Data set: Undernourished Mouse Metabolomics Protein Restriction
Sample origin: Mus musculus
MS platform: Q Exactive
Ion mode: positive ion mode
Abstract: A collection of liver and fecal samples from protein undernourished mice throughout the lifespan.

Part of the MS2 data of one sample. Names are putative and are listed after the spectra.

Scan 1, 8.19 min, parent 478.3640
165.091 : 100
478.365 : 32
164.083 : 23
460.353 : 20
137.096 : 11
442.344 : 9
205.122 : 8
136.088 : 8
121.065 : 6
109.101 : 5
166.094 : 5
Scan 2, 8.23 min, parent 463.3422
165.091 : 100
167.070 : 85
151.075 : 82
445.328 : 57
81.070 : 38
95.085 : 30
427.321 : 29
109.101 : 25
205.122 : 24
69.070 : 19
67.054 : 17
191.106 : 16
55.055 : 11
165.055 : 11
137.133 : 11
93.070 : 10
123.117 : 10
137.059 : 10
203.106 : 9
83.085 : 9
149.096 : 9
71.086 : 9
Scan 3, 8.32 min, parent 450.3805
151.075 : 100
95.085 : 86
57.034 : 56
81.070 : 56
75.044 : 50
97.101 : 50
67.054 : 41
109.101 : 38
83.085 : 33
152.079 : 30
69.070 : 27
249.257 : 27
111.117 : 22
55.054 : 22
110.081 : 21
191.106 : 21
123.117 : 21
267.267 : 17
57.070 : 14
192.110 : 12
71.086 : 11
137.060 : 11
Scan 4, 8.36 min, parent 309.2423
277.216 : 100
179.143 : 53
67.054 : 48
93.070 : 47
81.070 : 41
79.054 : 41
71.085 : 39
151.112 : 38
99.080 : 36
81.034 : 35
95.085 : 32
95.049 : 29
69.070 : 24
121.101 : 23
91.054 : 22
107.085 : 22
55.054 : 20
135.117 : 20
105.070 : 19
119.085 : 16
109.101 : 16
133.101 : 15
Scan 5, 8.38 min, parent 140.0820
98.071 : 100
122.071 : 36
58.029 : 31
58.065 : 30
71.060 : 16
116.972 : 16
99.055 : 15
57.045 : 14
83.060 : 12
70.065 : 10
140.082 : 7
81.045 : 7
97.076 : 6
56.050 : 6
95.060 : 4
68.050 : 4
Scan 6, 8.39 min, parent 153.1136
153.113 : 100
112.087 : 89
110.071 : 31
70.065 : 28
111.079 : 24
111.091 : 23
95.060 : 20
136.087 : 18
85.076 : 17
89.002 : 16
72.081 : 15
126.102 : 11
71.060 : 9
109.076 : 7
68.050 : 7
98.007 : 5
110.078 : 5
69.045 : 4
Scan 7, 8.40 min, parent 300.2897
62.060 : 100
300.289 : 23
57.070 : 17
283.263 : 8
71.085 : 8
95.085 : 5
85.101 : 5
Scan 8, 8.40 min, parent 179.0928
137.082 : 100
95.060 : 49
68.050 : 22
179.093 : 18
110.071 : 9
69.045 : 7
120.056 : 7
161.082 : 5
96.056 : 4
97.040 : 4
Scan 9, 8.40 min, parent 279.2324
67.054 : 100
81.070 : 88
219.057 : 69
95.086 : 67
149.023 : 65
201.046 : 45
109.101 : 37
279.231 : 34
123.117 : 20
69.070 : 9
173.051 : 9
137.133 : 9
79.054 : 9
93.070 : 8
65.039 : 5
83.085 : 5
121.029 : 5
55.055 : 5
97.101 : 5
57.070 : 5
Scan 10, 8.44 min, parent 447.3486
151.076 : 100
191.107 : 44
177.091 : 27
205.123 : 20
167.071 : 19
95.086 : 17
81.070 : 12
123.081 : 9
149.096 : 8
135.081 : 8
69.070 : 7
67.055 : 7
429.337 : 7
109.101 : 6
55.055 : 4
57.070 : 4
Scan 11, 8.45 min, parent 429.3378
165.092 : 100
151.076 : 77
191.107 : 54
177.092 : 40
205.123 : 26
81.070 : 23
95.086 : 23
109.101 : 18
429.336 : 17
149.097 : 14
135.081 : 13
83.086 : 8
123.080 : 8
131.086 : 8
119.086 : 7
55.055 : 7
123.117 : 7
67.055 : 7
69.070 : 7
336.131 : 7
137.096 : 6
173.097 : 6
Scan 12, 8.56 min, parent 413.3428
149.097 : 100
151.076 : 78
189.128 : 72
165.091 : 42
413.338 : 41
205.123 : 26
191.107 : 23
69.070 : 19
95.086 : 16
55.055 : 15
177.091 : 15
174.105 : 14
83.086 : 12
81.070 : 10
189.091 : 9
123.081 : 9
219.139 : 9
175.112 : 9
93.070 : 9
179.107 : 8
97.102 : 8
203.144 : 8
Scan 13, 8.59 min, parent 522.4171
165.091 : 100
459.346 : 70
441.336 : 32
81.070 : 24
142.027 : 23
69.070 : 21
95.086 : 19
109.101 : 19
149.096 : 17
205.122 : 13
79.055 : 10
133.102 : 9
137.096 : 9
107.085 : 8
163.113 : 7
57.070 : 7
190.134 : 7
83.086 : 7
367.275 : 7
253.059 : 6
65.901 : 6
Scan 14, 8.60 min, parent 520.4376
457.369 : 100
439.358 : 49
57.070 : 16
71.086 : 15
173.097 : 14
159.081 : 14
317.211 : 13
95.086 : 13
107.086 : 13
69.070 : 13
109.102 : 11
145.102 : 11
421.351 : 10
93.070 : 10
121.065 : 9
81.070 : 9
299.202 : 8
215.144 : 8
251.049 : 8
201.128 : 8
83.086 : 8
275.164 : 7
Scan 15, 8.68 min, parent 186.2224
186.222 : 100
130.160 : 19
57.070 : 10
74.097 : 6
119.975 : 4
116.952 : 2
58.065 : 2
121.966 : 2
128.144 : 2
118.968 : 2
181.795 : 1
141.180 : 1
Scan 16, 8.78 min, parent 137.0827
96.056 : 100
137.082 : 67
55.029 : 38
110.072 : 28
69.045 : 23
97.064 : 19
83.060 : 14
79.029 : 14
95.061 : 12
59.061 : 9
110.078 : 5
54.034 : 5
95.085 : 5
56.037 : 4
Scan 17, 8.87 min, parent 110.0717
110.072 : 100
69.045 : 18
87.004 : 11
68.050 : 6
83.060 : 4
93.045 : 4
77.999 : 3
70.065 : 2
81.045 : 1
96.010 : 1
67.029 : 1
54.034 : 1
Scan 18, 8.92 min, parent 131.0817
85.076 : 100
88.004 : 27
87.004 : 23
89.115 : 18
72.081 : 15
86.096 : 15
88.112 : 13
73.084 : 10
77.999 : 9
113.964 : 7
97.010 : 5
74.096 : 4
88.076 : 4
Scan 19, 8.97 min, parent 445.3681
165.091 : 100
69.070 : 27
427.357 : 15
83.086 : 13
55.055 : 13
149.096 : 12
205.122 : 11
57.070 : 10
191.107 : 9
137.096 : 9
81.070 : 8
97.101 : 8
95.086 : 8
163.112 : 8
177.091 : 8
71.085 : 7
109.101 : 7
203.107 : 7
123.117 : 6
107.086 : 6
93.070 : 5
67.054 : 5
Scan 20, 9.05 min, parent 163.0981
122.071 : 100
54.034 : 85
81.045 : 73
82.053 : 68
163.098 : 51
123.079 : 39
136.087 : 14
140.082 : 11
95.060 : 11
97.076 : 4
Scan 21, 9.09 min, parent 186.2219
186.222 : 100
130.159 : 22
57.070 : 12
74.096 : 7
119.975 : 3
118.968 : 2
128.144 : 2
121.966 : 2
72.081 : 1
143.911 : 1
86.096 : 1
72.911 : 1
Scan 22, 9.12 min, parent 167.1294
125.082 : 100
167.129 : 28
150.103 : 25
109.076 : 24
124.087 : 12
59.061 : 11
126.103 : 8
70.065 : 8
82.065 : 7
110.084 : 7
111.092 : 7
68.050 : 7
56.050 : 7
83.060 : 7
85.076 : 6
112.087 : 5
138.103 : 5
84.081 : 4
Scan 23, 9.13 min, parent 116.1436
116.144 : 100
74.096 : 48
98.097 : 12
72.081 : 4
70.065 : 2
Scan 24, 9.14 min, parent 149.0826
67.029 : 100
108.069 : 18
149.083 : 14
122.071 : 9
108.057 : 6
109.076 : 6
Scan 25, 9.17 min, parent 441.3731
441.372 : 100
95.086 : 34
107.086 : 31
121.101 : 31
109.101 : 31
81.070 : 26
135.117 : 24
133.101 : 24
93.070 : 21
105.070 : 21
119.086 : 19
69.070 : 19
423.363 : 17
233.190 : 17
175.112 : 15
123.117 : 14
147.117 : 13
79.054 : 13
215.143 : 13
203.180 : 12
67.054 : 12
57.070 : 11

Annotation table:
1 (478.3640): Formula C27H47N3O4 ([M+H]+), rings plus double bonds: 6. No structure assigned.
Peak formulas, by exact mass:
- 109.101: C8H13+
- 121.065: C8H9O+
- 137.096: C9H13O+
- 164.083: C10H12O2+•
- 165.091: C10H13O2+
- 205.122: C13H17O2+
- 442.344: C27H44N3O2+ (2 H2O lost)
- 460.353: C27H46N3O3+ (H2O lost)
- 478.365: C27H48N3O4+ (precursor)
2 (463.3422): The ion is C28H47O5+. Likely class: Prenol lipids. Confidence 0.99.
Peak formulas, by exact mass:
- 55.055: C4H7+
- 67.054: C5H7+
- 69.070: C5H9+
- 71.086: C5H11+
- 81.070: C6H9+
- 83.085: C6H11+
- 93.070: C7H9+
- 95.085: C7H11+
- 109.101: C8H13+
- 123.117: C9H15+
- 137.059: C8H9O2+
- 137.133: C10H17+
- 149.096: C10H13O+
- 151.075: C9H11O2+
- 165.055: C9H9O3+
- 165.091: C10H13O2+
- 167.070: C9H11O3+
- 191.106: C12H15O2+
- 203.106: C13H15O2+
- 205.122: C13H17O2+
- 427.321: C28H43O3+ (2 H2O lost)
3 (450.3805): Likely formula C24H48O6 ([M+NH4]+, ion C24H52NO6+).
Peak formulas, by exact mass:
- 55.054: C4H7+
- 57.034: C3H5O+
- 57.070: C4H9+
- 67.054: C5H7+
- 69.070: C5H9+
- 71.086: C5H11+
- 75.044: C3H7O2+
- 81.070: C6H9+
- 83.085: C6H11+
- 95.085: C7H11+
- 97.101: C7H13+
- 109.101: C8H13+
- 111.117: C8H15+
- 123.117: C9H15+
- 137.060: C8H9O2+
- 151.075: C9H11O2+
- 191.106: C12H15O2+
4 (309.2423): The ion is C19H33O3+. Likely class: Fatty Acyls. Confidence 1.00.
Peak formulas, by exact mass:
- 55.054: C4H7+
- 67.054: C5H7+
- 69.070: C5H9+
- 71.085: C5H11+
- 79.054: C6H7+
- 81.034: C5H5O+
- 81.070: C6H9+
- 91.054: C7H7+
- 93.070: C7H9+
- 95.049: C6H7O+
- 95.085: C7H11+
- 99.080: C6H11O+
- 105.070: C8H9+
- 107.085: C8H11+
- 109.101: C8H13+
- 119.085: C9H11+ (C10H22O3 lost)
- 121.101: C9H13+ (C10H20O3 lost)
- 133.101: C10H13+ (C9H20O3 lost)
- 135.117: C10H15+ (C9H18O3 lost)
- 151.112: C10H15O+ (C9H18O2 lost)
- 179.143: C12H19O+ (C7H14O2 lost)
- 277.216: C18H29O2+ (CH4O lost)
5 (140.0820): Likely formula C6H9N3O ([M+H]+, ion C6H10N3O+). Likely class: Organonitrogen compounds.
Peak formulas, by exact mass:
- 56.050: C3H6N+ (C3H4N2O lost)
- 57.045: C2H5N2+ (C4H5NO lost)
- 58.029: C2H4NO+ (C4H6N2 lost)
- 58.065: C3H8N+ (C3H2N2O lost)
- 68.050: C4H6N+ (C2H4N2O lost)
- 70.065: C4H8N+ (C2H2N2O lost)
- 71.060: C3H7N2+ (C3H3NO lost)
- 81.045: C4H5N2+ (C2H5NO lost)
- 83.060: C4H7N2+ (C2H3NO lost)
- 95.060: C5H7N2+ (CH3NO lost)
- 97.076: C5H9N2+ (HNCO lost)
- 98.071: C4H8N3+ (C2H2O lost)
- 99.055: C4H7N2O+ (C2H3N lost)
- 122.071: C6H8N3+ (H2O lost)
- 140.082: C6H10N3O+ (precursor)
6 (153.1136): The ion is C7H13N4+. Confidence 0.99.
Peak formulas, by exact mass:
- 68.050: C4H6N+ (C3H7N3 lost)
- 69.045: C3H5N2+ (C4H8N2 lost)
- 70.065: C4H8N+ (C3H5N3 lost)
- 71.060: C3H7N2+ (C4H6N2 lost)
- 72.081: C4H10N+ (C3H3N3 lost)
- 85.076: C4H9N2+ (C3H4N2 lost)
- 95.060: C5H7N2+ (C2H6N2 lost)
- 109.076: C6H9N2+ (CH4N2 lost)
- 110.071: C5H8N3+ (C2H5N lost)
- 111.091: C6H11N2+ (CH2N2 lost)
- 112.087: C5H10N3+ (C2H3N lost)
- 126.102: C6H12N3+ (HCN lost)
- 136.087: C7H10N3+ (NH3 lost)
- 153.113: C7H13N4+ (precursor)
7 (300.2897): C18H37NO2, seen as [M+H]+. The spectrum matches Palmitoylethanolamide, CCCCCCCCCCCCCCCC(=O)NCCO (MSI level 2). Branching and double-bond position are not determined by this spectrum. Belongs to Organic acids and derivatives > Carboximidic acids and derivatives.
Peak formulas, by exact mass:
- 57.070: C4H9+
- 62.060: C2H8NO+
- 71.085: C5H11+
- 85.101: C6H13+
- 95.085: C7H11+
- 283.263: C18H35O2+ (NH3 lost)
- 300.289: C18H38NO2+ (precursor)
8 (179.0928): The ion is C8H11N4O+. Confidence 1.00.
Peak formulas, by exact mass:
- 68.050: C4H6N+ (C4H5N3O lost)
- 69.045: C3H5N2+ (C5H6N2O lost)
- 95.060: C5H7N2+ (C3H4N2O lost)
- 96.056: C4H6N3+ (C4H5NO lost)
- 97.040: C4H5N2O+ (C4H6N2 lost)
- 110.071: C5H8N3+ (C3H3NO lost)
- 120.056: C6H6N3+ (C2H5NO lost)
- 137.082: C6H9N4+ (C2H2O lost)
- 161.082: C8H9N4+ (H2O lost)
- 179.093: C8H11N4O+ (precursor)
9 (279.2324): The ion is C18H31O2+. Likely class: Fatty Acyls. Confidence 0.99.
Peak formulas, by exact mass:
- 55.055: C4H7+
- 57.070: C4H9+
- 65.039: C5H5+
- 67.054: C5H7+
- 69.070: C5H9+
- 79.054: C6H7+
- 81.070: C6H9+ (C12H22O2 lost)
- 83.085: C6H11+ (C12H20O2 lost)
- 93.070: C7H9+ (C11H22O2 lost)
- 95.086: C7H11+ (C11H20O2 lost)
- 97.101: C7H13+ (C11H18O2 lost)
- 109.101: C8H13+ (C10H18O2 lost)
- 123.117: C9H15+ (C9H16O2 lost)
- 137.133: C10H17+ (C8H14O2 lost)
- 279.231: C18H31O2+ (precursor)
10 (447.3486): Likely formula C28H46O4 ([M+H]+, ion C28H47O4+). Likely class: Prenol lipids.
Possible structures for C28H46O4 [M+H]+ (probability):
- 13'-Carboxy-gamma-tocopherol, Cc1c(O)cc2c(c1C)OC(C)(CCCC(C)CCCC(C)CCCC(C)C(=O)O)CC2: 53%
- CC1=C(C)C(=O)C(CCC(C)CCCC(C)CCCC(C)CCCC(C)C(=O)O)=CC1=O: 11%
- COc1cc(C)c2c(c1)CCC(C)(CCCC(C)CCCC(C)CCCC(C)C(=O)O)O2: 3%
- other: 33%
Peak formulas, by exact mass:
- 55.055: C4H7+
- 57.070: C4H9+
- 67.055: C5H7+
- 69.070: C5H9+
- 81.070: C6H9+
- 95.086: C7H11+
- 109.101: C8H13+
- 123.081: C8H11O+
- 135.081: C9H11O+
- 149.096: C10H13O+
- 151.076: C9H11O2+
- 167.071: C9H11O3+
- 177.091: C11H13O2+
- 191.107: C12H15O2+
- 205.123: C13H17O2+
- 429.337: C28H45O3+ (H2O lost)
11 (429.3378): The ion is C28H45O3+. Likely class: Prenol lipids. Confidence 0.99.
Possible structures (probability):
- 13'-Carboxy-gamma-tocopherol, Cc1c(O)cc2c(c1C)OC(C)(CCCC(C)CCCC(C)CCCC(C)C(=O)O)CC2 as [M+H-H2O]+: 14%
- CC(C)=CCCC(C)=CCCC(C)=CCCC(C)(O)CCc1cc(O)c(C)c(C)c1O as [M+H]+: 5%
- CC(C)=CCCC(C)=CCCC(C)=CCCC(C)(O)CCc1c(C)c(O)cc(C)c1O as [M+H]+: 4%
- other: 77%
Peak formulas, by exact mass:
- 55.055: C4H7+
- 67.055: C5H7+
- 69.070: C5H9+
- 81.070: C6H9+
- 83.086: C6H11+
- 95.086: C7H11+
- 109.101: C8H13+
- 119.086: C9H11+
- 123.080: C8H11O+
- 123.117: C9H15+
- 131.086: C10H11+
- 135.081: C9H11O+
- 137.096: C9H13O+
- 149.097: C10H13O+
- 151.076: C9H11O2+
- 165.092: C10H13O2+
- 177.092: C11H13O2+
- 191.107: C12H15O2+
- 205.123: C13H17O2+
- 429.336: C28H45O3+ (precursor)
12 (413.3428): The ion is C28H45O2+. Likely class: Prenol lipids. Confidence 0.99.
Possible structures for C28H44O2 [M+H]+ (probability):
- CC(C)=CCCC(C)CCCC(C)=CCCC1(C)CCc2cc(O)c(C)c(C)c2O1: 27%
- CC(=CCCC1(C)CCc2c(C)c(O)cc(C)c2O1)CCC=C(C)CCCC(C)C: 13%
- other: 60%
Peak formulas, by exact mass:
- 55.055: C4H7+
- 69.070: C5H9+
- 81.070: C6H9+
- 83.086: C6H11+
- 93.070: C7H9+
- 95.086: C7H11+
- 97.102: C7H13+
- 123.081: C8H11O+
- 149.097: C10H13O+
- 151.076: C9H11O2+
- 165.091: C10H13O2+
- 174.105: C12H14O+•
- 175.112: C12H15O+
- 177.091: C11H13O2+
- 179.107: C11H15O2+
- 189.091: C12H13O2+
- 189.128: C13H17O+
- 191.107: C12H15O2+
- 205.123: C13H17O2+
- 413.338: C28H45O2+ (precursor)
13 (522.4171): Likely formula C31H52O5 ([M+NH4]+, ion C31H56NO5+). Likely class: Prenol lipids.
Peak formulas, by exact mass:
- 57.070: C4H9+
- 69.070: C5H9+
- 79.055: C6H7+
- 81.070: C6H9+
- 83.086: C6H11+
- 95.086: C7H11+
- 107.085: C8H11+
- 109.101: C8H13+
- 133.102: C10H13+
- 137.096: C9H13O+
- 142.027: C6H6O4+•
- 149.096: C10H13O+
- 163.113: C11H15O+
- 165.091: C10H13O2+
- 205.122: C13H17O2+
- 441.336: C29H45O3+ (C2H11NO2 lost)
- 459.346: C29H47O4+ (C2H9NO lost)
14 (520.4376): Likely formula C32H54O4 ([M+NH4]+, ion C32H58NO4+). Confidence 0.93.
Possible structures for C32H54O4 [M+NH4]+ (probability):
- diethyl 3,5-didecylbenzene-1,2-dicarboxylate, CCCCCCCCCCc1cc(CCCCCCCCCC)c(C(=O)OCC)c(C(=O)OCC)c1: 14%
- other: 86%
Peak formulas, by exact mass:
- 57.070: C4H9+
- 69.070: C5H9+
- 71.086: C5H11+
- 81.070: C6H9+
- 83.086: C6H11+
- 93.070: C7H9+
- 95.086: C7H11+
- 107.086: C8H11+
- 109.102: C8H13+
- 121.065: C8H9O+
- 145.102: C11H13+
- 159.081: C11H11O+
- 173.097: C12H13O+
- 201.128: C14H17O+
- 275.164: C17H23O3+
- 439.358: C30H47O2+ (C2H11NO2 lost)
- 457.369: C30H49O3+ (C2H9NO lost)
15 (186.2224): The ion is C12H28N+. Likely class: Organonitrogen compounds. Confidence 1.00.
Peak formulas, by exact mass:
- 57.070: C4H9+ (C8H19N lost)
- 58.065: C3H8N+ (C9H20 lost)
- 74.097: C4H12N+ (C8H16 lost)
- 128.144: C8H18N+ (C4H10 lost)
- 130.160: C8H20N+ (C4H8 lost)
- 186.222: C12H28N+ (precursor)
16 (137.0827): The ion is C6H9N4+. Confidence 1.00.
Peak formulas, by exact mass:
- 54.034: C3H4N+ (C3H5N3 lost)
- 55.029: C2H3N2+ (C4H6N2 lost)
- 59.061: C2H7N2+ (C4H2N2 lost)
- 69.045: C3H5N2+ (C3H4N2 lost)
- 79.029: C4H3N2+ (C2H6N2 lost)
- 83.060: C4H7N2+ (C2H2N2 lost)
- 95.061: C5H7N2+ (CH2N2 lost)
- 96.056: C4H6N3+ (C2H3N lost)
- 110.072: C5H8N3+ (HCN lost)
- 137.082: C6H9N4+ (precursor)
17 (110.0717): The ion is C5H8N3+. Confidence 1.00.
Peak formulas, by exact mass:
- 54.034: C3H4N+ (C2H4N2 lost)
- 67.029: C3H3N2+ (C2H5N lost)
- 68.050: C4H6N+ (CH2N2 lost)
- 69.045: C3H5N2+ (C2H3N lost)
- 70.065: C4H8N+ (CN2 lost)
- 81.045: C4H5N2+ (CH3N lost)
- 83.060: C4H7N2+ (HCN lost)
- 93.045: C5H5N2+ (NH3 lost)
- 110.072: C5H8N3+ (precursor)
18 (131.0817): Likely formula C5H10N2O2 ([M+H]+, ion C5H11N2O2+). Likely class: Carboxylic acids and derivatives. Confidence 0.91.
Possible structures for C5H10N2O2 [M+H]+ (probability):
- O=C(O)C1CCCNN1: 15%
- 1-amino-l-proline, NN1CCCC1C(=O)O: 10%
- piperazine-2-carboxylic acid, O=C(O)C1CNCCN1: 8%
- other: 67%
Peak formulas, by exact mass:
- 72.081: C4H10N+ (CHNO2 lost)
- 85.076: C4H9N2+ (CH2O2 lost)
- 88.076: C4H10NO+ (HNCO lost)
19 (445.3681): The ion is C29H49O3+. Likely class: Prenol lipids.
Peak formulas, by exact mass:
- 55.055: C4H7+
- 57.070: C4H9+
- 67.054: C5H7+
- 69.070: C5H9+
- 71.085: C5H11+
- 81.070: C6H9+
- 83.086: C6H11+
- 93.070: C7H9+
- 95.086: C7H11+
- 97.101: C7H13+
- 107.086: C8H11+
- 109.101: C8H13+
- 123.117: C9H15+
- 137.096: C9H13O+
- 149.096: C10H13O+
- 163.112: C11H15O+
- 165.091: C10H13O2+
- 177.091: C11H13O2+
- 191.107: C12H15O2+
- 203.107: C13H15O2+
- 205.122: C13H17O2+
- 427.357: C29H47O2+ (H2O lost)
20 (163.0981): The ion is C8H11N4+.
Peak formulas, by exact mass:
- 54.034: C3H4N+ (C5H7N3 lost)
- 81.045: C4H5N2+ (C4H6N2 lost)
- 95.060: C5H7N2+ (C3H4N2 lost)
- 97.076: C5H9N2+ (C3H2N2 lost)
- 122.071: C6H8N3+ (C2H3N lost)
- 123.079: C6H9N3+•
- 136.087: C7H10N3+ (HCN lost)
- 163.098: C8H11N4+ (precursor)
21 (186.2219): The ion is C12H28N+. Likely class: Organonitrogen compounds.
Peak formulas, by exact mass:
- 57.070: C4H9+ (C8H19N lost)
- 72.081: C4H10N+ (C8H18 lost)
- 74.096: C4H12N+ (C8H16 lost)
- 86.096: C5H12N+ (C7H16 lost)
- 128.144: C8H18N+ (C4H10 lost)
- 130.159: C8H20N+ (C4H8 lost)
- 186.222: C12H28N+ (precursor)
22 (167.1294): Likely formula C8H14N4 ([M+H]+, ion C8H15N4+).
Peak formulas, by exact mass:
- 56.050: C3H6N+ (C5H9N3 lost)
- 59.061: C2H7N2+ (C6H8N2 lost)
- 68.050: C4H6N+ (C4H9N3 lost)
- 70.065: C4H8N+ (C4H7N3 lost)
- 82.065: C5H8N+ (C3H7N3 lost)
- 83.060: C4H7N2+ (C4H8N2 lost)
- 84.081: C5H10N+ (C3H5N3 lost)
- 85.076: C4H9N2+ (C4H6N2 lost)
- 109.076: C6H9N2+ (C2H6N2 lost)
- 111.092: C6H11N2+ (C2H4N2 lost)
- 112.087: C5H10N3+ (C3H5N lost)
- 124.087: C6H10N3+ (C2H5N lost)
- 125.082: C5H9N4+ (C3H6 lost)
- 126.103: C6H12N3+ (C2H3N lost)
- 138.103: C7H12N3+ (CH3N lost)
- 150.103: C8H12N3+ (NH3 lost)
- 167.129: C8H15N4+ (precursor)
23 (116.1436): Likely formula C7H17N ([M+H]+, ion C7H18N+). Likely class: Organonitrogen compounds. Confidence 0.99.
Possible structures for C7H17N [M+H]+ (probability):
- N,N-diethylpropan-2-amine, CCN(CC)C(C)C: 10%
- CCCN(CC)CC: 6%
- other: 84%
Peak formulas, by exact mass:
- 72.081: C4H10N+ (C3H8 lost)
- 74.096: C4H12N+ (C3H6 lost)
- 116.144: C7H18N+ (precursor)
24 (149.0826): The ion is C7H9N4+. Confidence 1.00.
Peak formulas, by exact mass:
- 67.029: C3H3N2+ (C4H6N2 lost)
- 108.069: C6H8N2+•
- 109.076: C6H9N2+ (CN2 lost)
- 122.071: C6H8N3+ (HCN lost)
- 149.083: C7H9N4+ (precursor)
25 (441.3731): The ion is C30H49O2+.
Peak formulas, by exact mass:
- 57.070: C4H9+
- 67.054: C5H7+
- 69.070: C5H9+
- 79.054: C6H7+
- 81.070: C6H9+
- 93.070: C7H9+
- 95.086: C7H11+
- 105.070: C8H9+
- 107.086: C8H11+
- 109.101: C8H13+
- 119.086: C9H11+
- 121.101: C9H13+
- 123.117: C9H15+
- 133.101: C10H13+
- 135.117: C10H15+
- 147.117: C11H15+
- 175.112: C12H15O+
- 203.180: C15H23+
- 215.143: C15H19O+
- 233.190: C16H25O+
- 423.363: C30H47O+ (H2O lost)
- 441.372: C30H49O2+ (precursor)
